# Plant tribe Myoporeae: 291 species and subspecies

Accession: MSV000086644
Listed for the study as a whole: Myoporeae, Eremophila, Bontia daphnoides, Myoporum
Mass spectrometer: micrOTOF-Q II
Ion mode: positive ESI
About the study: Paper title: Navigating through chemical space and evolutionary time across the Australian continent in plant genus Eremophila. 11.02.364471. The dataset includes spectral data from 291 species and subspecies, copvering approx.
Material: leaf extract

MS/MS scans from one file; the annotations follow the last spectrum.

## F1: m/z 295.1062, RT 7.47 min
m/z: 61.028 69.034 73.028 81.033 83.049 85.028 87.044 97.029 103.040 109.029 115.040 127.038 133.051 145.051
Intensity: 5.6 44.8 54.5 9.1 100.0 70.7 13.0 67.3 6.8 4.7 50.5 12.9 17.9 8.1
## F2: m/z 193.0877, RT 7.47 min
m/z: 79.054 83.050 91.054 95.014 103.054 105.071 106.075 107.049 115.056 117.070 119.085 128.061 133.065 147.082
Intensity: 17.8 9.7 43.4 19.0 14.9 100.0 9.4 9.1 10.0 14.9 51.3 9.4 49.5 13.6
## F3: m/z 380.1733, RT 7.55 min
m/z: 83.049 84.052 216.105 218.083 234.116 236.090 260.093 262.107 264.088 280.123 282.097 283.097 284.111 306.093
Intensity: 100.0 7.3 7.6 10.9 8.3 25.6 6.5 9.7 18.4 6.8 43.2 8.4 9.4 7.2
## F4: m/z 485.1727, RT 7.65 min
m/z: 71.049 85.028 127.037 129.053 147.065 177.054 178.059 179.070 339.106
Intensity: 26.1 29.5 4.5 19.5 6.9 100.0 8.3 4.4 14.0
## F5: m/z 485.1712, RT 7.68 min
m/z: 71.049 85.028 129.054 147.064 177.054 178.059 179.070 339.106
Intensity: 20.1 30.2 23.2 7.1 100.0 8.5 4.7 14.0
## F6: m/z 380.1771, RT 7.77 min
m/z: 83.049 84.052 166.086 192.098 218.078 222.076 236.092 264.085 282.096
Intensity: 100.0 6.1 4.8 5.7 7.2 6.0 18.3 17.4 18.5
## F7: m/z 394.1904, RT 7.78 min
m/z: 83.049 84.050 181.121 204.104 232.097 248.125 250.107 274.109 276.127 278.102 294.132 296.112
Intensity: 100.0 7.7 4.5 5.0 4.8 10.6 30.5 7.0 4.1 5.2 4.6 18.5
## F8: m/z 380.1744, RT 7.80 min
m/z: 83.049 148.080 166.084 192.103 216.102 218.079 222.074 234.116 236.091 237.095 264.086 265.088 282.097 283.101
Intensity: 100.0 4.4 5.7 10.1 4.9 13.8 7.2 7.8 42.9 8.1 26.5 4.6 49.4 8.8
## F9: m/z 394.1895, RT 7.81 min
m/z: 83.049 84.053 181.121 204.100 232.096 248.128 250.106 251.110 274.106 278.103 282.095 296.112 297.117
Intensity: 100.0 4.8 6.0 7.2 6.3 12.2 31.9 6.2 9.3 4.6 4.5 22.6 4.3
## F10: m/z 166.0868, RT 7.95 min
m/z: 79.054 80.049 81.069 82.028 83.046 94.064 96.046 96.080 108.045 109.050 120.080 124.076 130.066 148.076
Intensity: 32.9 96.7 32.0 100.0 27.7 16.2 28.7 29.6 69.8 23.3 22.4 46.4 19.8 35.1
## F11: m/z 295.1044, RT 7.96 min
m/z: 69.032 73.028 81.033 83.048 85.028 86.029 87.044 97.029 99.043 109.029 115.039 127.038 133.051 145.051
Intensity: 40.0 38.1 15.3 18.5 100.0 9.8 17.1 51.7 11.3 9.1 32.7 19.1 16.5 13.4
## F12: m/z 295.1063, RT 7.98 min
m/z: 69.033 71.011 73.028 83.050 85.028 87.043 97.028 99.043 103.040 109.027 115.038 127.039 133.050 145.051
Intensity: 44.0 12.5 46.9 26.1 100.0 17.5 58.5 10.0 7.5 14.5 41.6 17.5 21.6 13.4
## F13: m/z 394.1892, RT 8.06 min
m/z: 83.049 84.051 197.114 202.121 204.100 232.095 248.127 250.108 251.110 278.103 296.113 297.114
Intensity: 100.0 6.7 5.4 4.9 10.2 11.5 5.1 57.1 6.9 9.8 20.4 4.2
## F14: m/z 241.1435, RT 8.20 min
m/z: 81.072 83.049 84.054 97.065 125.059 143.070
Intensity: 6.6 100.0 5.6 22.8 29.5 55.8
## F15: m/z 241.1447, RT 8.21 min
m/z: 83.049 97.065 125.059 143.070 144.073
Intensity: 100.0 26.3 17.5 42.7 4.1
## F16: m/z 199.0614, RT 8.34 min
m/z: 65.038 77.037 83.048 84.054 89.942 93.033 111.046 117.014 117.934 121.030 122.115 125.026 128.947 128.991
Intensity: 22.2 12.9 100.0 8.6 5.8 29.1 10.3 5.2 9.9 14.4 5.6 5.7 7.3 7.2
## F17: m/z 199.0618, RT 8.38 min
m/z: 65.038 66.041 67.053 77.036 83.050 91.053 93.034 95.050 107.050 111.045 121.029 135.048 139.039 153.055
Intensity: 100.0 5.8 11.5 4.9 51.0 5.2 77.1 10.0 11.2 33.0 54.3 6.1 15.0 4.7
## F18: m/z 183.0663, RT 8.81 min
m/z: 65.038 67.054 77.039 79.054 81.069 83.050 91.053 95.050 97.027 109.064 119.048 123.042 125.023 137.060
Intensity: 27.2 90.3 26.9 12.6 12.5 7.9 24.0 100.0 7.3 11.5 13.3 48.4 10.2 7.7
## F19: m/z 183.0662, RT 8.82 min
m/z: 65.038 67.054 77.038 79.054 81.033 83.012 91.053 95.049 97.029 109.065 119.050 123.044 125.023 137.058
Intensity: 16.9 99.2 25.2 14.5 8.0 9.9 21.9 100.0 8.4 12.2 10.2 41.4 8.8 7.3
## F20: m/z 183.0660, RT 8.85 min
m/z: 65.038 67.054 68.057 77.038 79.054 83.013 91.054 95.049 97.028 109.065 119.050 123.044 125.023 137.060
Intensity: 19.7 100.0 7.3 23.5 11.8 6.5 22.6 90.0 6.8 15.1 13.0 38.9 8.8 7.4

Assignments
F1 (295.1062): The ion is C11H19O9+.
Ranked candidates for C11H20O10 [M+H-H2O]+: Vicianose, OC1COC(OCC2OC(O)C(O)C(O)C2O)C(O)C1O, p=15%; O=CC(O)C(O)C(O)COC1OC(CO)C(O)C(O)C1O, p=3%; something else, p=82%
Peaks: 61.028: C2H5O2+; 69.034: C4H5O+; 73.028: C3H5O2+; 81.033: C5H5O+; 83.049: C5H7O+; 85.028: C4H5O2+; 87.044: C4H7O2+; 97.029: C5H5O2+; 103.040: C4H7O3+; 109.029: C6H5O2+; 115.040: C5H7O3+; 127.038: C6H7O3+; 145.051: C6H9O4+
F2 (193.0877): The ion is C11H13O3+.
Peaks: 79.054: C6H7+; 83.050: C5H7O+; 91.054: C7H7+; 103.054: C8H7+ (loss of C3H6O3); 105.071: C8H9+ (loss of C3H4O3); 107.049: C7H7O+ (loss of C4H6O2); 117.070: C9H9+ (loss of C2H4O3); 119.085: C9H11+ (loss of C2H2O3); 133.065: C9H9O+ (loss of C2H4O2)
F3 (380.1733): The ion is C19H26NO7+. (p = 0.92).
Peaks: 83.049: C5H7O+; 236.090: C12H14NO4+; 260.093: C14H14NO4+; 262.107: C14H16NO4+; 264.088: C13H14NO5+; 282.097: C13H16NO6+ (loss of C6H10O); 283.097: C17H15O4+ (loss of C2H11NO3); 284.111: C13H18NO6+ (loss of C6H8O)
F4 (485.1727): The ion is C22H29O12+. (p = 0.99).
Peaks: 71.049: C4H7O+; 85.028: C4H5O2+; 127.037: C6H7O3+; 129.053: C6H9O3+; 147.065: C6H11O4+; 177.054: C10H9O3+; 179.070: C10H11O3+; 339.106: C16H19O8+
F5 (485.1712): The ion is C22H29O12+. (p = 0.99).
Peaks: 71.049: C4H7O+; 85.028: C4H5O2+; 129.054: C6H9O3+; 147.064: C6H11O4+; 177.054: C10H9O3+; 179.070: C10H11O3+; 339.106: C16H19O8+
F6 (380.1771): The ion is C19H26NO7+. (p = 0.92).
Peaks: 83.049: C5H7O+; 166.086: C9H12NO2+; 222.076: C11H12NO4+; 236.092: C12H14NO4+; 264.085: C13H14NO5+; 282.096: C13H16NO6+ (loss of C6H10O)
F7 (394.1904): The ion is C20H28NO7+.
Peaks: 83.049: C5H7O+; 181.121: C11H17O2+; 232.097: C13H14NO3+; 250.107: C13H16NO4+; 274.109: C15H16NO4+; 278.102: C14H16NO5+; 294.132: C15H20NO5+; 296.112: C14H18NO6+ (loss of C6H10O)
F8 (380.1744): The ion is C19H26NO7+.
Peaks: 83.049: C5H7O+; 192.103: C11H14NO2+; 216.102: C13H14NO2+; 218.079: C12H12NO3+; 222.074: C11H12NO4+; 236.091: C12H14NO4+; 264.086: C13H14NO5+; 282.097: C13H16NO6+ (loss of C6H10O)
F9 (394.1895): The ion is C20H28NO7+.
Peaks: 83.049: C5H7O+; 181.121: C11H17O2+; 204.100: C12H14NO2+; 232.096: C13H14NO3+; 248.128: C14H18NO3+; 250.106: C13H16NO4+; 274.106: C15H16NO4+; 278.103: C14H16NO5+; 282.095: C13H16NO6+; 296.112: C14H18NO6+ (loss of C6H10O)
F10 (166.0868): The ion is C9H12NO2+. (p = 0.99).
Peaks: 79.054: C6H7+ (loss of C3H5NO2); 80.049: C5H6N+ (loss of C4H6O2); 81.069: C6H9+ (loss of C3H3NO2); 82.028: C4H4NO+ (loss of C5H8O); 94.064: C6H8N+ (loss of C3H4O2); 96.046: C5H6NO+ (loss of C4H6O); 96.080: C6H10N+ (loss of C3H2O2); 108.045: C6H6NO+ (loss of C3H6O); 120.080: C8H10N+ (loss of CH2O2); 124.076: C7H10NO+ (loss of C2H2O); 130.066: C9H8N+ (loss of 2 H2O); 148.076: C9H10NO+ (loss of H2O)
F11 (295.1044): The ion is C11H19O9+.
Ranked candidates for C11H20O10 [M+H-H2O]+: Vicianose, OC1COC(OCC2OC(O)C(O)C(O)C2O)C(O)C1O, p=15%; O=CC(O)C(O)C(O)COC1OC(CO)C(O)C(O)C1O, p=3%; something else, p=82%
Peaks: 69.032: C4H5O+; 73.028: C3H5O2+; 81.033: C5H5O+; 83.048: C5H7O+; 85.028: C4H5O2+; 87.044: C4H7O2+; 97.029: C5H5O2+; 99.043: C5H7O2+; 109.029: C6H5O2+; 115.039: C5H7O3+; 127.038: C6H7O3+
F12 (295.1063): The ion is C11H19O9+. (p = 1.00).
Ranked candidates for C11H20O10 [M+H-H2O]+: Vicianose, OC1COC(OCC2OC(O)C(O)C(O)C2O)C(O)C1O, p=15%; O=CC(O)C(O)C(O)COC1OC(CO)C(O)C(O)C1O, p=3%; something else, p=82%
Peaks: 69.033: C4H5O+; 71.011: C3H3O2+; 73.028: C3H5O2+; 83.050: C5H7O+; 85.028: C4H5O2+; 87.043: C4H7O2+; 97.028: C5H5O2+; 99.043: C5H7O2+; 103.040: C4H7O3+; 109.027: C6H5O2+; 115.038: C5H7O3+; 127.039: C6H7O3+; 133.050: C5H9O4+; 145.051: C6H9O4+
F13 (394.1892): The ion is C20H28NO7+.
Peaks: 83.049: C5H7O+; 202.121: C13H16NO+; 204.100: C12H14NO2+; 232.095: C13H14NO3+; 248.127: C14H18NO3+; 250.108: C13H16NO4+; 278.103: C14H16NO5+; 296.113: C14H18NO6+ (loss of C6H10O)
F14 (241.1435): The ion is C13H21O4+. (p = 0.95).
Peaks: 83.049: C5H7O+; 97.065: C6H9O+; 125.059: C7H9O2+; 143.070: C7H11O3+ (loss of C6H10O)
F15 (241.1447): The ion is C13H21O4+.
Peaks: 83.049: C5H7O+; 97.065: C6H9O+; 125.059: C7H9O2+; 143.070: C7H11O3+ (loss of C6H10O)
F16 (199.0614): The ion is C9H11O5+.
Peaks: 65.038: C5H5+; 77.037: C6H5+; 83.048: C5H7O+; 93.033: C6H5O+
F17 (199.0618): The ion is C9H11O5+. (p = 1.00).
Peaks: 65.038: C5H5+; 67.053: C5H7+; 83.050: C5H7O+; 91.053: C7H7+; 93.034: C6H5O+; 95.050: C6H7O+; 107.050: C7H7O+ (loss of C2H4O4); 121.029: C7H5O2+ (loss of C2H6O3); 139.039: C7H7O3+ (loss of C2H4O2); 153.055: C8H9O3+ (loss of CH2O2)
F18 (183.0663): The ion is C9H11O4+. (p = 1.00).
Peaks: 65.038: C5H5+; 67.054: C5H7+; 77.039: C6H5+; 79.054: C6H7+; 81.069: C6H9+; 83.050: C5H7O+; 91.053: C7H7+ (loss of C2H4O4); 95.050: C6H7O+ (loss of C3H4O3); 97.027: C5H5O2+ (loss of C4H6O2); 109.064: C7H9O+ (loss of C2H2O3); 119.048: C8H7O+ (loss of CH2O2 + H2O); 123.042: C7H7O2+ (loss of C2H4O2); 125.023: C6H5O3+ (loss of C3H6O); 137.060: C8H9O2+ (loss of CH2O2)
F19 (183.0662): The ion is C9H11O4+.
Peaks: 65.038: C5H5+; 67.054: C5H7+; 77.038: C6H5+; 79.054: C6H7+; 81.033: C5H5O+; 83.012: C4H3O2+; 91.053: C7H7+ (loss of C2H4O4); 95.049: C6H7O+ (loss of C3H4O3); 97.029: C5H5O2+ (loss of C4H6O2); 109.065: C7H9O+ (loss of C2H2O3); 119.050: C8H7O+ (loss of CH2O2 + H2O); 123.044: C7H7O2+ (loss of C2H4O2); 125.023: C6H5O3+ (loss of C3H6O); 137.058: C8H9O2+ (loss of CH2O2)
F20 (183.0660): The ion is C9H11O4+.
Peaks: 65.038: C5H5+; 67.054: C5H7+; 77.038: C6H5+; 79.054: C6H7+; 83.013: C4H3O2+; 91.054: C7H7+ (loss of C2H4O4); 95.049: C6H7O+ (loss of C3H4O3); 97.028: C5H5O2+ (loss of C4H6O2); 109.065: C7H9O+ (loss of C2H2O3); 119.050: C8H7O+ (loss of CH2O2 + H2O); 123.044: C7H7O2+ (loss of C2H4O2); 125.023: C6H5O3+ (loss of C3H6O); 137.060: C8H9O2+ (loss of CH2O2)
